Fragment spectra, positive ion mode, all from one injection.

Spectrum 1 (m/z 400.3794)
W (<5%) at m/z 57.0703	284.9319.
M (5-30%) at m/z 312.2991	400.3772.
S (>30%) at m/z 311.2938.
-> Composition C24H50NO3+; not identified further. Estimated probability 0.98. Eluted at 6 s.
Candidates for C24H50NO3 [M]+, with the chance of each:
  2-hydroxyethyl-dimethyl-(2-octadecanoyloxyethyl)azanium, CCCCCCCCCCCCCCCCCC(=O)OCC[N+](C)(C)CCO: 0.25
  not listed: 0.75
Annotated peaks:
  57.0703 C4H9+
  311.2938 C20H39O2+
  400.3772 C24H50NO3+ precursor

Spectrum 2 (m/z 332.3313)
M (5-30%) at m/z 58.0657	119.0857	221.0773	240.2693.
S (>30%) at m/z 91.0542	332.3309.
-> Composition C23H42N+; not identified further. Estimated probability 1.00. Eluted at 113 s.
Annotated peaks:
  58.0657 C3H8N+
  91.0542 C7H7+
  119.0857 C9H11+
  240.2693 C16H34N+
  332.3309 C23H42N+ precursor

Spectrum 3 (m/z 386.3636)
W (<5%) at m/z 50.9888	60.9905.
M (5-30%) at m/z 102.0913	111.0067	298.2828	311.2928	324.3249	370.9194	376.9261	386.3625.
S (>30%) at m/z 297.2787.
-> Composition C23H48NO3+; not identified further. Estimated probability 0.99. Eluted at 113 s.
Annotated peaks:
  102.0913 C5H12NO+
  297.2787 C19H37O2+
  324.3249 C21H42NO+
  386.3625 C23H48NO3+ precursor

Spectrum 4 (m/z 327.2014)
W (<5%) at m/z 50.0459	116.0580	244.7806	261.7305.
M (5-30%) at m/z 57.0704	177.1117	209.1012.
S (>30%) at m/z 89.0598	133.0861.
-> C14H30O8, seen as [M+H]+; assigned to heptaethylene glycol, OCCOCCOCCOCCOCCOCCOCCO. Estimated probability 0.95. Eluted at 115 s.
Candidates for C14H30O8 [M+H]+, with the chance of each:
  heptaethylene glycol, OCCOCCOCCOCCOCCOCCOCCO: 0.95
  not listed: 0.05
Annotated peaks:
  57.0704 C4H9+
  89.0598 C4H9O2+ from *CCOCCO
  133.0861 C6H13O3+ from *CCOCCOCCO
  177.1117 C8H17O4+ from *CCOCCOCCOCCO
  209.1012 C8H17O6+

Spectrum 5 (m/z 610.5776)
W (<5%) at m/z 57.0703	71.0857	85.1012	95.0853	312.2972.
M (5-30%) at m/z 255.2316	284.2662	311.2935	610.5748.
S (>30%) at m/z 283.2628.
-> Composition C38H76NO4+; not identified further. Estimated probability 1.00. Eluted at 123 s.
Annotated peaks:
  57.0703 C4H9+
  255.2316 C16H31O2+
  283.2628 C18H35O2+
  311.2935 C20H39O2+
  610.5748 C38H76NO4+ precursor

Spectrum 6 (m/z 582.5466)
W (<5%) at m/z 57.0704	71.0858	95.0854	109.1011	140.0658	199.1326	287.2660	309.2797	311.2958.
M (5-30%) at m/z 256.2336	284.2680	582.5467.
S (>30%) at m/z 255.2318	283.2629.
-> Best ion formula, uncertain: C36H72NO4+. Class: Fatty Acyls. Estimated probability 0.82. Eluted at 123 s.
Annotated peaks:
  57.0704 C4H9+
  255.2318 C16H31O2+
  283.2629 C18H35O2+
  582.5467 C36H72NO4+ precursor

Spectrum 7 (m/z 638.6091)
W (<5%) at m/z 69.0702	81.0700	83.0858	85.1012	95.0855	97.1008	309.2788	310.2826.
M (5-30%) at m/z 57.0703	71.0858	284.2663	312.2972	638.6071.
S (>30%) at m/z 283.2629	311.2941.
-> Composition C40H80NO4+; not identified further. Estimated probability 0.95. Eluted at 123 s.
Annotated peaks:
  57.0703 C4H9+
  71.0858 C5H11+
  283.2629 C18H35O2+
  311.2941 C20H39O2+
  638.6071 C40H80NO4+ precursor

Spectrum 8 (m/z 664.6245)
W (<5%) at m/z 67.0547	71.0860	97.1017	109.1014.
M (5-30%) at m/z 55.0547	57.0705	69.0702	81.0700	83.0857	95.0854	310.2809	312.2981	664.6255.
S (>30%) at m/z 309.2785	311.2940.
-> Formula only (level 4): ion C42H82NO4+; adduct uncertain. Eluted at 123 s.
Annotated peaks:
  55.0547 C4H7+
  57.0705 C4H9+
  69.0702 C5H9+
  81.0700 C6H9+
  83.0857 C6H11+
  95.0854 C7H11+
  309.2785 C20H37O2+
  311.2940 C20H39O2+
  664.6255 C42H82NO4+ precursor

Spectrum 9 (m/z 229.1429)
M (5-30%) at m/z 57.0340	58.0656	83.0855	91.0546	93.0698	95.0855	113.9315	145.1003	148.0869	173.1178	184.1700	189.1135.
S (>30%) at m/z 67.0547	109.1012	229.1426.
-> C12H21O4+; most likely C12H20O4 as [M+H]+. No structure assigned. Estimated probability 0.94. Eluted at 125 s.
Annotated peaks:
  57.0340 C3H5O+
  67.0547 C5H7+
  83.0855 C6H11+
  91.0546 C7H7+
  93.0698 C7H9+
  95.0855 C7H11+
  109.1012 C8H13+
  145.1003 C11H13+
  173.1178 C9H17O3+
  229.1426 C12H21O4+ precursor

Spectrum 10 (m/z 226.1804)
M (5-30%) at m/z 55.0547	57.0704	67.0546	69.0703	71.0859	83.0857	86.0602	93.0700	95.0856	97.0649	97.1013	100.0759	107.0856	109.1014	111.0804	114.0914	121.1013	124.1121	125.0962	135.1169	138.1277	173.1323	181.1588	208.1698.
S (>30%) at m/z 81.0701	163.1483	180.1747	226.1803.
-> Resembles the [M+H-H2O]+ spectrum of FA 13:1;O2 (m/z 227.1642); the precursor differs by +HN -O. 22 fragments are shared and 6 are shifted. That gives C13H24NO2+. Most simply O replaced by NH (such as acid to amide), position undetermined. The scaffold is a hypothesis. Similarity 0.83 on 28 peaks. Eluted at 133 s.
Annotated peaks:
  55.0547 C4H7+
  57.0704 C4H9+
  67.0546 C5H7+
  69.0703 C5H9+
  71.0859 C5H11+
  81.0701 C6H9+
  83.0857 C6H11+
  93.0700 C7H9+
  95.0856 C7H11+
  97.0649 C6H9O+
  97.1013 C7H13+
  100.0759 C5H10NO+
  107.0856 C8H11+
  109.1014 C8H13+
  111.0804 C7H11O+
  114.0914 C6H12NO+
  121.1013 C9H13+
  124.1121 C8H14N+
  125.0962 C8H13O+
  135.1169 C10H15+
  138.1277 C9H16N+
  163.1483 C12H19+
  180.1747 C12H22N+
  181.1588 C12H21O+
  226.1803 C13H24NO2+ precursor

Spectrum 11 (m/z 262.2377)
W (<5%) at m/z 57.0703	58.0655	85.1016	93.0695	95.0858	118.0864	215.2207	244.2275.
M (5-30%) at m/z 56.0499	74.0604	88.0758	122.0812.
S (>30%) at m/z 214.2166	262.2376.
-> Composition C14H32NO3+; not identified further. Estimated probability 0.98. Eluted at 133 s.
Annotated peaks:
  56.0499 C3H6N+
  58.0655 C3H8N+
  74.0604 C3H8NO+
  88.0758 C4H10NO+
  118.0864 C5H12NO2+
  122.0812 C4H12NO3+
  214.2166 C13H28NO+
  262.2376 C14H32NO3+ precursor

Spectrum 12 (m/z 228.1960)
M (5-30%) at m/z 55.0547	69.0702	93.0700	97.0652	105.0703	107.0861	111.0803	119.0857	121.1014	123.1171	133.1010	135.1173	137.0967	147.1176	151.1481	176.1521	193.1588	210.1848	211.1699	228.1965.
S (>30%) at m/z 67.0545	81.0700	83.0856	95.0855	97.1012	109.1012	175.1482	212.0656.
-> Composition C13H26NO2+; not identified further. Estimated probability 1.00. Eluted at 139 s.
Annotated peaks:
  55.0547 C4H7+
  67.0545 C5H7+
  69.0702 C5H9+
  81.0700 C6H9+
  83.0856 C6H11+
  93.0700 C7H9+
  95.0855 C7H11+
  97.0652 C6H9O+
  97.1012 C7H13+
  105.0703 C8H9+
  107.0861 C8H11+
  109.1012 C8H13+
  111.0803 C7H11O+
  119.0857 C9H11+
  121.1014 C9H13+
  123.1171 C9H15+
  133.1010 C10H13+
  135.1173 C10H15+
  147.1176 C11H15+
  151.1481 C11H19+
  175.1482 C13H19+
  193.1588 C13H21O+
  210.1848 C13H24NO+
  211.1699 C13H23O2+
  228.1965 C13H26NO2+ precursor

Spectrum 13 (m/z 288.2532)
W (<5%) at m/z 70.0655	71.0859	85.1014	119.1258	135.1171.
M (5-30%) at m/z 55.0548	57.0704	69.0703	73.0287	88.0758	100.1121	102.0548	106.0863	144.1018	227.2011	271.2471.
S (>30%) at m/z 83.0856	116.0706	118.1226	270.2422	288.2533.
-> C16H34NO3+; most likely C16H33NO3 as [M+H]+. No structure assigned. Estimated probability 0.73. Eluted at 141 s.
Annotated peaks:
  55.0548 C4H7+
  57.0704 C4H9+
  69.0703 C5H9+
  71.0859 C5H11+
  73.0287 C3H5O2+
  83.0856 C6H11+
  88.0758 C4H10NO+
  100.1121 C6H14N+
  102.0548 C4H8NO2+
  106.0863 C4H12NO2+
  116.0706 C5H10NO2+
  118.1226 C6H16NO+
  144.1018 C7H14NO2+
  227.2011 C14H27O2+
  270.2422 C16H32NO2+
  288.2533 C16H34NO3+ precursor

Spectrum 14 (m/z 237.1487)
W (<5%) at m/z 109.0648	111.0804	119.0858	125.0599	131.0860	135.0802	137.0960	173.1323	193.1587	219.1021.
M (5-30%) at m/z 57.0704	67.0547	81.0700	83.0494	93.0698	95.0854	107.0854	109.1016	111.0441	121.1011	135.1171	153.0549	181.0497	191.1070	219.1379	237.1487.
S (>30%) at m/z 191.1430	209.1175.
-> Composition C14H21O3+; not identified further. Estimated probability 1.00. Eluted at 142 s.
Annotated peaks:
  57.0704 C4H9+
  67.0547 C5H7+
  81.0700 C6H9+
  83.0494 C5H7O+
  93.0698 C7H9+
  95.0854 C7H11+
  107.0854 C8H11+
  109.0648 C7H9O+
  109.1016 C8H13+
  111.0441 C6H7O2+
  111.0804 C7H11O+
  121.1011 C9H13+
  125.0599 C7H9O2+
  131.0860 C10H11+
  135.0802 C9H11O+
  135.1171 C10H15+
  137.0960 C9H13O+
  153.0549 C8H9O3+
  173.1323 C13H17+
  191.1070 C12H15O2+
  191.1430 C13H19O+
  193.1587 C13H21O+
  209.1175 C12H17O3+
  219.1379 C14H19O2+
  237.1487 C14H21O3+ precursor

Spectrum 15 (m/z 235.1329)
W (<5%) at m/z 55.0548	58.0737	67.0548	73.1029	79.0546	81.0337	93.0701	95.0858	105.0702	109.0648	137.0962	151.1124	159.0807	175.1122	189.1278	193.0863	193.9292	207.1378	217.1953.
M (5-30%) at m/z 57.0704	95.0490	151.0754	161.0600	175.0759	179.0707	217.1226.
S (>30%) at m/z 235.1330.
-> Composition C14H19O3+; not identified further. Estimated probability 1.00. Eluted at 146 s.
Annotated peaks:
  55.0548 C4H7+
  57.0704 C4H9+
  67.0548 C5H7+
  79.0546 C6H7+
  81.0337 C5H5O+
  93.0701 C7H9+
  95.0490 C6H7O+
  95.0858 C7H11+
  105.0702 C8H9+
  109.0648 C7H9O+
  137.0962 C9H13O+
  151.0754 C9H11O2+
  151.1124 C10H15O+
  159.0807 C11H11O+
  161.0600 C10H9O2+
  175.0759 C11H11O2+
  175.1122 C12H15O+
  179.0707 C10H11O3+
  189.1278 C13H17O+
  193.0863 C11H13O3+
  207.1378 C13H19O2+
  217.1226 C14H17O2+
  235.1330 C14H19O3+ precursor

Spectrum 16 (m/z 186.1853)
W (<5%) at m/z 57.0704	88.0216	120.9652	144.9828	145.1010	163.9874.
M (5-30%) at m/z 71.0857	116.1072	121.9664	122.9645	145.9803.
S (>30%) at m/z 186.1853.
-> C11H24NO+; most likely C11H23NO as [M+H]+. No structure assigned. Estimated probability 0.97. Eluted at 149 s.
Candidates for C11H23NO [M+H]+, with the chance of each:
  CCC(C)CNC(=O)C(C)C(C)C (in silico): 0.10
  N-[(2S)-2-methylbutyl]hexanamide, CCCCCC(=O)NCC(C)CC: 0.06
  3-methyl-N-(2-methylbutyl)pentanamide, CCC(C)CNC(=O)CC(C)CC: 0.06
  N-pentylhexanamide, CCCCCNC(=O)CCCCC: 0.04
  not listed: 0.74
Annotated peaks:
  57.0704 C4H9+
  71.0857 C5H11+
  116.1072 C6H14NO+
  186.1853 C11H24NO+ precursor

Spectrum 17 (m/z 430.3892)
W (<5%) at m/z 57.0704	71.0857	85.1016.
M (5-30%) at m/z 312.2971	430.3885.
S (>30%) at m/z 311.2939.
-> Composition C25H52NO4+; not identified further. Estimated probability 0.93. Eluted at 153 s.
Annotated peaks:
  311.2939 C20H39O2+
  430.3885 C25H52NO4+ precursor

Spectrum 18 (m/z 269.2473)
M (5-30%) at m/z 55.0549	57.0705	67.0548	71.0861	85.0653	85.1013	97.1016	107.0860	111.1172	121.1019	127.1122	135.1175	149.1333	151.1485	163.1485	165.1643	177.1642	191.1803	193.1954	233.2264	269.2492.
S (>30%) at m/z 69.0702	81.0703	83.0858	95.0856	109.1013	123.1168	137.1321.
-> Level 3: related to FA 16:1, with +CH2 (+14.0157 Da). 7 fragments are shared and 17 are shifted. Likely C17H32O2, observed as [M+H]+. Reads as one more CH2 (methylated form or homolog). Treat the relationship as a lead only. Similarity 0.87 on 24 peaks. Eluted at 156 s.
Annotated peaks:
  55.0549 C4H7+
  57.0705 C4H9+
  67.0548 C5H7+
  69.0702 C5H9+
  71.0861 C5H11+
  81.0703 C6H9+
  83.0858 C6H11+
  85.0653 C5H9O+
  85.1013 C6H13+
  95.0856 C7H11+
  97.1016 C7H13+
  107.0860 C8H11+
  109.1013 C8H13+
  111.1172 C8H15+
  121.1019 C9H13+
  123.1168 C9H15+
  127.1122 C8H15O+
  135.1175 C10H15+
  137.1321 C10H17+
  151.1485 C11H19+
  165.1643 C12H21+
  191.1803 C14H23+
  269.2492 C17H33O2+ precursor

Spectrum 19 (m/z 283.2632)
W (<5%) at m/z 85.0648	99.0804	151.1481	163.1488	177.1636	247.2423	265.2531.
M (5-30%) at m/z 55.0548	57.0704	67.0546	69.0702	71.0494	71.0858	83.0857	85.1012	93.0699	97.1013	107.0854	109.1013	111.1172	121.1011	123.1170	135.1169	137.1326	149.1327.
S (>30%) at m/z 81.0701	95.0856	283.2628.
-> C18H35O2+; most likely C18H34O2 as [M+H]+. No structure assigned. Estimated probability 0.82. Eluted at 161 s.
Annotated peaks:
  55.0548 C4H7+
  57.0704 C4H9+
  67.0546 C5H7+
  69.0702 C5H9+
  71.0494 C4H7O+
  71.0858 C5H11+
  81.0701 C6H9+
  83.0857 C6H11+
  85.0648 C5H9O+
  85.1012 C6H13+
  93.0699 C7H9+
  95.0856 C7H11+
  97.1013 C7H13+
  99.0804 C6H11O+
  107.0854 C8H11+
  109.1013 C8H13+
  111.1172 C8H15+
  121.1011 C9H13+
  123.1170 C9H15+
  135.1169 C10H15+
  137.1326 C10H17+
  149.1327 C11H17+
  151.1481 C11H19+
  247.2423 C18H31+
  265.2531 C18H33O+
  283.2628 C18H35O2+ precursor

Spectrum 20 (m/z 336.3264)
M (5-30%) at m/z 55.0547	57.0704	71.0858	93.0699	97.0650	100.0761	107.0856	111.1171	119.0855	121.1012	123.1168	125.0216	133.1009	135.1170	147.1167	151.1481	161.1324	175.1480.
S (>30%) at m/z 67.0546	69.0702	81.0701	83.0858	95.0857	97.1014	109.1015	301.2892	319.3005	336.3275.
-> Composition C22H42NO+; not identified further. Estimated probability 0.99. Eluted at 161 s.
Annotated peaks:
  55.0547 C4H7+
  57.0704 C4H9+
  67.0546 C5H7+
  69.0702 C5H9+
  71.0858 C5H11+
  81.0701 C6H9+
  83.0858 C6H11+
  93.0699 C7H9+
  95.0857 C7H11+
  97.0650 C6H9O+
  97.1014 C7H13+
  100.0761 C5H10NO+
  107.0856 C8H11+
  109.1015 C8H13+
  111.1171 C8H15+
  119.0855 C9H11+
  121.1012 C9H13+
  123.1168 C9H15+
  133.1009 C10H13+
  135.1170 C10H15+
  147.1167 C11H15+
  151.1481 C11H19+
  161.1324 C12H17+
  175.1480 C13H19+
  301.2892 C22H37+
  319.3005 C22H39O+
  336.3275 C22H42NO+ precursor

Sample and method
Instrument: Q Exactive
This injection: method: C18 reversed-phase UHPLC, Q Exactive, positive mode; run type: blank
Title: SEED - Rat Cecum
Repository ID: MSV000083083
